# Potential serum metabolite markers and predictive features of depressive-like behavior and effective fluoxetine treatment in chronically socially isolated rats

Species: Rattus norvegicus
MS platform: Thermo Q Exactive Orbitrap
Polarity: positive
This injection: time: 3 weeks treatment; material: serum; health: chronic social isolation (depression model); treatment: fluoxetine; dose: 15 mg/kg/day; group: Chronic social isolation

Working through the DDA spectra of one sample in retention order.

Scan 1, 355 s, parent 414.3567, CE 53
55.0546 [6] = C4H7+
57.0341 [10] = C3H5O+
57.0701 [6] = C4H9+
60.0813 [11] = C3H10N+
85.0287 [100] = C4H5O2+
91.9519 [6]
130.8671 [7]
414.3601 [38] = C24H48NO4+ (precursor)
What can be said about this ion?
Composition C24H48NO4+; not identified further.

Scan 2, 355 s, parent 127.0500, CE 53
56.0499 [8] = C3H6N+ loss of C2HNO2
76.8992 [8]
83.0606 [44] = C4H7N2+ loss of CO2
91.9488 [10]
91.9539 [9]
127.0506 [100] = C5H7N2O2+ (precursor)
Best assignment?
Composition C5H7N2O2+; not identified further.

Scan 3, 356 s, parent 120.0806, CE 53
69.8969 [18]
95.0494 [24]
103.0546 [75] = C8H7+ loss of NH3
120.0807 [100] = C8H10N+ (precursor)
Annotation?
Composition C8H10N+; not identified further. May be an in-source fragment.

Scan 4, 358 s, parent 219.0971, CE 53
56.0501 [12] = C3H6N+ loss of C5H9NO5
79.0544 [5] = C6H7+ loss of C2H8N2O5
84.0447 [100] = C4H6NO+ loss of C4H9NO4
91.0546 [8] = C7H7+ loss of CH8N2O5
91.9521 [8]
105.0702 [7]
117.0707 [5]
119.0861 [8]
121.1019 [5]
130.0503 [32] = C5H8NO3+ loss of C3H7NO2
202.0740 [5]
203.1439 [16]
Best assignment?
Likely formula C8H14N2O5 ([M+H]+, ion C8H15N2O5+).
Chance of each structure for C8H14N2O5 [M+H]+: 30% Alanine glutamate, CC(N)C(=O)NC(CCC(=O)O)C(=O)O; 13% CC(NC(=O)CCC(N)C(=O)O)C(=O)O; 6% N-lactoylglutamine, CC(O)C(=O)NC(CCC(N)=O)C(=O)O; 51% something else

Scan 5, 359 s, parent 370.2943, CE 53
57.0339 [7] = C3H5O+
60.0812 [8] = C3H10N+
85.0287 [100] = C4H5O2+
Identity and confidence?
Composition C21H40NO4+; not identified further.
